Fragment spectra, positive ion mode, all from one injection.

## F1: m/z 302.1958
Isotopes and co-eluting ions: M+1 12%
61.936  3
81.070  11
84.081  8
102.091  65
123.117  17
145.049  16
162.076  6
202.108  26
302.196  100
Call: Ion formula C15H28NO5+; adduct and structure open. Confidence 1.00. Elutes at 2.2 min. Energy setting: 40.
Assigned peaks: 81.070: C6H9+; 84.081: C5H10N+; 102.091: C5H12NO+; 123.117: C9H15+ loss of C6H13NO5; 145.049: C6H9O4+ loss of C9H19NO; 162.076: C6H12NO4+ loss of C9H16O; 202.108: C9H16NO4+ loss of C6H12O; 302.196: C15H28NO5+ precursor

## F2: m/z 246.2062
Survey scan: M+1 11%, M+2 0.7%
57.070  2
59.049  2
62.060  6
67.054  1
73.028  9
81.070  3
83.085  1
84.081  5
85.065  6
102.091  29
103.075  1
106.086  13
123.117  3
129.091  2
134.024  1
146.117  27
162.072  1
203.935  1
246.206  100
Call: Ion C13H28NO3+, likely [M+H]+ of C13H27NO3; structure open. Confidence 0.96. Elutes at 2.2 min. Energy setting: 40.
Assigned peaks: 57.070: C4H9+ loss of C9H19NO3; 59.049: C3H7O+ loss of C10H21NO2; 62.060: C2H8NO+ loss of C11H20O2; 73.028: C3H5O2+ loss of C10H23NO; 81.070: C6H9+ loss of C7H19NO3; 84.081: C5H10N+ loss of C8H18O3; 85.065: C5H9O+ loss of C8H19NO2; 102.091: C5H12NO+ loss of C8H16O2; 106.086: C4H12NO2+ loss of C9H16O; 123.117: C9H15+ loss of C4H13NO3; 129.091: C7H13O2+ loss of C6H15NO; 146.117: C7H16NO2+ loss of C6H12O; 246.206: C13H28NO3+ precursor
Chance of each structure for C13H27NO3 [M+H]+: CC1(C)CC(O)CC(C)(C)N1CCOCCO (in silico): 18%; CC1(C)CC(OCCO)CC(C)(C)N1CCO: 5%; CC(C)(O)CON1C(C)(C)CC(O)CC1(C)C: 3%; other: 74%

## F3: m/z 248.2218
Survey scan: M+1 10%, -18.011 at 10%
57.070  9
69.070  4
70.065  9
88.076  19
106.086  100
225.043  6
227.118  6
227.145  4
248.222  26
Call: Ion formula C13H30NO3+; adduct and structure open. Class: Organonitrogen compounds. Confidence 0.99. Elutes at 2.2 min. Energy setting: 40.
Assigned peaks: 57.070: C4H9+ loss of C9H21NO3; 69.070: C5H9+ loss of C8H21NO3; 70.065: C4H8N+ loss of C9H22O3; 88.076: C4H10NO+ loss of C9H20O2; 106.086: C4H12NO2+ loss of C9H18O; 248.222: C13H30NO3+ precursor

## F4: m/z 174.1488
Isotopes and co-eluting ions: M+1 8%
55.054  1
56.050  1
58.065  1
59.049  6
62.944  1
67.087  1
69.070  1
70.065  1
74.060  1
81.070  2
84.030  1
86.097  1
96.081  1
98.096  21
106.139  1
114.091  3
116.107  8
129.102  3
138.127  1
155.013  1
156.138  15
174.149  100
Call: Ion formula C9H20NO2+; adduct and structure open. Confidence 1.00. Elutes at 2.2 min. Energy setting: 40.
Assigned peaks: 55.054: C4H7+ loss of C5H13NO2; 56.050: C3H6N+ loss of C6H14O2; 58.065: C3H8N+ loss of C6H12O2; 59.049: C3H7O+ loss of C6H13NO; 69.070: C5H9+ loss of C4H11NO2; 70.065: C4H8N+ loss of C5H12O2; 74.060: C3H8NO+ loss of C6H12O; 81.070: C6H9+ loss of C3H11NO2; 86.097: C5H12N+ loss of C4H8O2; 98.096: C6H12N+ loss of C3H8O2; 114.091: C6H12NO+ loss of C3H8O; 116.107: C6H14NO+ loss of C3H6O; 138.127: C9H16N+ loss of 2 H2O; 156.138: C9H18NO+ loss of H2O; 174.149: C9H20NO2+ precursor

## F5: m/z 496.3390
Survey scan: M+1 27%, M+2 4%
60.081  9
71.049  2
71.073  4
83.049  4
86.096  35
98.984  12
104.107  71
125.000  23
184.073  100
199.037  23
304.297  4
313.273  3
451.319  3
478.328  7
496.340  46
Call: Level 3: LPC 16:0 | C24H50NO7P | [M+H]+. Elutes at 2.2 min. Energy setting: 40.
Assigned peaks: 60.081: C3H10N+; 86.096: C5H12N+; 98.984: H4O4P+; 104.107: C5H14NO+; 125.000: C2H6O4P+; 184.073: C5H15NO4P+; 199.037: C5H12O6P+; 478.328: C24H49NO6P+ loss of H2O; 496.340: C24H51NO7P+ precursor

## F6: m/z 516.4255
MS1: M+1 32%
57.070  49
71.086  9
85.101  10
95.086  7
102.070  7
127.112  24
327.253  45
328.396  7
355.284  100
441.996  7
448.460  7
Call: Ion formula C29H58NO6+; adduct and structure open. Class: Glycerolipids. Confidence 1.00. Elutes at 2.3 min. Energy setting: 40.
Assigned peaks: 57.070: C4H9+; 71.086: C5H11+; 85.101: C6H13+; 95.086: C7H11+; 127.112: C8H15O+; 327.253: C19H35O4+ loss of C10H23NO2; 355.284: C21H39O4+ loss of C8H19NO2

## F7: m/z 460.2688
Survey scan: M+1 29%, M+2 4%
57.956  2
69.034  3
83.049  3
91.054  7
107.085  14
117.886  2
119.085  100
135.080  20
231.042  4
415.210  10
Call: Precursor ion composition C26H38NO6+; no structure assigned. Elutes at 2.3 min. Energy setting: 40.
Assigned peaks: 91.054: C7H7+; 107.085: C8H11+; 119.085: C9H11+; 135.080: C9H11O+; 415.210: C24H31O6+ loss of C2H7N

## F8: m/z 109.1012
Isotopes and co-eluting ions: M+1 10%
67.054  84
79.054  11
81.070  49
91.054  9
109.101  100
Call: Ion formula C8H13+; adduct and structure open. May be an in-source fragment. Confidence 1.00. Elutes at 2.2 min. Energy setting: 40.
Assigned peaks: 67.054: C5H7+ loss of C3H6; 79.054: C6H7+ loss of C2H6; 81.070: C6H9+ loss of C2H4; 109.101: C8H13+ precursor

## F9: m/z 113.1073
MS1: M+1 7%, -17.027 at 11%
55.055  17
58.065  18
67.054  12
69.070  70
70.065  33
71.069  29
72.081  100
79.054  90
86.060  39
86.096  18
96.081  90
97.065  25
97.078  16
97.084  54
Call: Ion formula C6H13N2+; adduct and structure open. Confidence 1.00. Elutes at 2.2 min. Energy setting: 40.
Assigned peaks: 55.055: C4H7+ loss of C2H6N2; 58.065: C3H8N+ loss of C3H5N; 67.054: C5H7+ loss of CH6N2; 69.070: C5H9+ loss of CH4N2; 70.065: C4H8N+ loss of C2H5N; 72.081: C4H10N+ loss of C2H3N; 86.096: C5H12N+ loss of HCN; 96.081: C6H10N+ loss of NH3

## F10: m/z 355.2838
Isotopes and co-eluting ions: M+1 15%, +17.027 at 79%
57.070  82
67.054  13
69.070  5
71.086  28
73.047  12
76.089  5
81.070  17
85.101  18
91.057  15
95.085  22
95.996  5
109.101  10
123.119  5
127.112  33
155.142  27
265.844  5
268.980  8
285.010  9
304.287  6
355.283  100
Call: Ion formula C21H39O4+; adduct and structure open. May be an in-source fragment. Confidence 0.98. Elutes at 2.2 min. Energy setting: 40.
Assigned peaks: 57.070: C4H9+; 67.054: C5H7+; 69.070: C5H9+; 71.086: C5H11+; 81.070: C6H9+; 85.101: C6H13+; 95.085: C7H11+; 109.101: C8H13+; 127.112: C8H15O+; 155.142: C10H19O+; 355.283: C21H39O4+ precursor

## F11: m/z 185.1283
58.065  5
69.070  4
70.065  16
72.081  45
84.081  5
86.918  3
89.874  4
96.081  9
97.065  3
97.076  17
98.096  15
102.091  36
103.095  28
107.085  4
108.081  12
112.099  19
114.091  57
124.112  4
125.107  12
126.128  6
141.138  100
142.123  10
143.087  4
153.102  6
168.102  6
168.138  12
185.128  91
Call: Ion formula C9H17N2O2+; adduct and structure open. Confidence 0.95. Elutes at 2.3 min. Energy setting: 40.
Assigned peaks: 58.065: C3H8N+ loss of C6H9NO2; 70.065: C4H8N+ loss of C5H9NO2; 72.081: C4H10N+ loss of C5H7NO2; 84.081: C5H10N+ loss of C4H7NO2; 96.081: C6H10N+ loss of C3H7NO2; 97.076: C5H9N2+ loss of C4H8O2; 98.096: C6H12N+ loss of C3H5NO2; 102.091: C5H12NO+ loss of C4H5NO; 107.085: C8H11+ loss of CH6N2O2; 108.081: C7H10N+ loss of C2H7NO2; 114.091: C6H12NO+ loss of C3H5NO; 125.107: C7H13N2+ loss of C2H4O2; 126.128: C8H16N+ loss of CHNO2; 141.138: C8H17N2+ loss of CO2; 142.123: C8H16NO+ loss of HNCO; 153.102: C8H13N2O+ loss of CH4O; 168.102: C9H14NO2+ loss of NH3; 185.128: C9H17N2O2+ precursor

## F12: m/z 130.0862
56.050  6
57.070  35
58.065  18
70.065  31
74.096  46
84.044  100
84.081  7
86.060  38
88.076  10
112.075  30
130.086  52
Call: Ion C6H12NO2+, likely [M+H]+ of C6H11NO2; structure open. Confidence 0.92. Elutes at 2.2 min. Energy setting: 40.
Assigned peaks: 56.050: C3H6N+ loss of C3H6O2; 57.070: C4H9+ loss of C2H3NO2; 58.065: C3H8N+ loss of C3H4O2; 70.065: C4H8N+ loss of C2H4O2; 74.096: C4H12N+ loss of C2O2; 84.044: C4H6NO+ loss of C2H6O; 84.081: C5H10N+ loss of CH2O2; 86.060: C4H8NO+ loss of C2H4O; 88.076: C4H10NO+ loss of C2H2O; 112.075: C6H10NO+ loss of H2O; 130.086: C6H12NO2+ precursor

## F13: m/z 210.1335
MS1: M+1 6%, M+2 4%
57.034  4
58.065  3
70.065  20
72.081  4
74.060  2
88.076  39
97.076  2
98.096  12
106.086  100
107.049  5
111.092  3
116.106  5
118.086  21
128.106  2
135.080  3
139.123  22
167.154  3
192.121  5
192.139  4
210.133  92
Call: Ion formula C8H20NO5+; adduct and structure open. Class: Organonitrogen compounds. Confidence 1.00. Elutes at 2.2 min. Energy setting: 40.
Assigned peaks: 57.034: C3H5O+ loss of C5H15NO4; 70.065: C4H8N+ loss of C4H12O5; 72.081: C4H10N+ loss of C4H10O5; 88.076: C4H10NO+ loss of C4H10O4; 98.096: C6H12N+ loss of C2H8O5; 106.086: C4H12NO2+ loss of C4H8O3; 107.049: C7H7O+ loss of CH13NO4; 116.106: C6H14NO+ loss of C2H6O4; 118.086: C5H12NO2+ loss of C3H8O3; 210.133: C8H20NO5+ precursor

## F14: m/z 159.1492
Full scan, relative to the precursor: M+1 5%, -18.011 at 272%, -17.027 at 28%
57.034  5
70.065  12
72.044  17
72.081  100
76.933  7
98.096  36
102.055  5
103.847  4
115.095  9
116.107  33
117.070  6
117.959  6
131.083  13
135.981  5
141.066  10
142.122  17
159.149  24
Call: Ion C8H19N2O+, likely [M+H]+ of C8H18N2O; structure open. Confidence 0.84. Elutes at 2.2 min. Energy setting: 40.
Assigned peaks: 57.034: C3H5O+ loss of C5H14N2; 70.065: C4H8N+ loss of C4H11NO; 72.044: C3H6NO+ loss of C5H13N; 72.081: C4H10N+ loss of C4H9NO; 98.096: C6H12N+ loss of C2H7NO; 116.107: C6H14NO+ loss of C2H5N; 142.122: C8H16NO+ loss of NH3; 159.149: C8H19N2O+ precursor

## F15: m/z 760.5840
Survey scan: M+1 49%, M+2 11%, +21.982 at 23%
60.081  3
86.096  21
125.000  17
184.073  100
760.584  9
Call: Lipid: PC 34:1 (C42H82NO8P, [M+H]+). Elutes at 2.3 min. Energy setting: 40.
Assigned peaks: 86.096: C5H12N+; 125.000: C2H6O4P+; 184.073: C5H15NO4P+; 760.584: C42H83NO8P+ precursor

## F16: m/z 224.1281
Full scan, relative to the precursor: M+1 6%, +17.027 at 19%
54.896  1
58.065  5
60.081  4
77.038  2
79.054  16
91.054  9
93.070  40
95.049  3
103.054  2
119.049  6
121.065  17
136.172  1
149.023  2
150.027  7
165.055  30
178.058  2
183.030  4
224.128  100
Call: Ion formula C12H18NO3+; adduct and structure open. Confidence 1.00. Elutes at 2.2 min. Energy setting: 40.
Assigned peaks: 58.065: C3H8N+ loss of C9H10O3; 60.081: C3H10N+ loss of C9H8O3; 77.038: C6H5+ loss of C6H13NO3; 79.054: C6H7+ loss of C6H11NO3; 91.054: C7H7+ loss of C5H11NO3; 93.070: C7H9+ loss of C5H9NO3; 95.049: C6H7O+ loss of C6H11NO2; 119.049: C8H7O+ loss of C4H11NO2; 121.065: C8H9O+ loss of C4H9NO2; 165.055: C9H9O3+ loss of C3H9N; 224.128: C12H18NO3+ precursor
Chance of each structure for C12H18NO3 [M]+: tyrosine betaine, C[N+](C)(C)C(Cc1ccc(O)cc1)C(=O)O: 10%; C[N+](C)(C)CC(OC(=O)O)c1ccccc1 (in silico): 5%; other: 85%

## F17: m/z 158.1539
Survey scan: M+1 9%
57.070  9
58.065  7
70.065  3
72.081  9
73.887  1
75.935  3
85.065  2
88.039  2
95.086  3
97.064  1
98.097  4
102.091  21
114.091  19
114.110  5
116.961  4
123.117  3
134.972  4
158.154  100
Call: Ion C9H20NO+, likely [M+H]+ of C9H19NO; structure open. Confidence 0.89. Elutes at 2.3 min. Energy setting: 40.
Assigned peaks: 57.070: C4H9+ loss of C5H11NO; 58.065: C3H8N+ loss of C6H12O; 70.065: C4H8N+ loss of C5H12O; 72.081: C4H10N+ loss of C5H10O; 85.065: C5H9O+ loss of C4H11N; 95.086: C7H11+ loss of C2H9NO; 98.097: C6H12N+ loss of C3H8O; 102.091: C5H12NO+ loss of C4H8; 114.091: C6H12NO+ loss of C3H8; 123.117: C9H15+ loss of H2O + NH3; 158.154: C9H20NO+ precursor

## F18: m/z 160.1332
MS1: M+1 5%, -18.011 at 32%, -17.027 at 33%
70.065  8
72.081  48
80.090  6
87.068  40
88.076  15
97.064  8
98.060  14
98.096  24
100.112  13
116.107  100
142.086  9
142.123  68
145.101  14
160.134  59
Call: Ion formula C8H18NO2+; adduct and structure open. Confidence 1.00. Elutes at 2.2 min. Energy setting: 40.
Assigned peaks: 70.065: C4H8N+ loss of C4H10O2; 72.081: C4H10N+ loss of C4H8O2; 88.076: C4H10NO+ loss of C4H8O; 97.064: C6H9O+ loss of C2H9NO; 98.060: C5H8NO+ loss of C3H10O; 98.096: C6H12N+ loss of C2H6O2; 100.112: C6H14N+ loss of C2H4O2; 116.107: C6H14NO+ loss of C2H4O; 142.123: C8H16NO+ loss of H2O; 160.134: C8H18NO2+ precursor

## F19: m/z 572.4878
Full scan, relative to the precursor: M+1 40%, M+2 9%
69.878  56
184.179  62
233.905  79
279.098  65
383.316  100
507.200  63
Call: Level 3: TG 30:0 | C33H62O6 | [M+NH4]+. Only the total of carbons and double bonds is known. Elutes at 2.2 min. Energy setting: 40.
Assigned peaks: 383.316: C23H43O4+ loss of C10H23NO2

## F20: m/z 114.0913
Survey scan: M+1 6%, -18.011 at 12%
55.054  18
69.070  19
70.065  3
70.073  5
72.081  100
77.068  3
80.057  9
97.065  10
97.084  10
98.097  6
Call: Ion formula C6H12NO+; adduct and structure open. Confidence 0.99. Elutes at 2.2 min. Energy setting: 40.
Assigned peaks: 55.054: C4H7+ loss of C2H5NO; 69.070: C5H9+ loss of CH3NO; 72.081: C4H10N+ loss of C2H2O; 97.065: C6H9O+ loss of NH3

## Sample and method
Instrument: Thermo Q Exactive HF-X Orbitrap
Method: data-dependent MS/MS, positive mode
Run type: pooled QC
Sample: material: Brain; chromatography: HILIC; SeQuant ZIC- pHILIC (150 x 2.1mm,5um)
Title: Balancing brain metabolic states during sickness and recovery sleep
Accession: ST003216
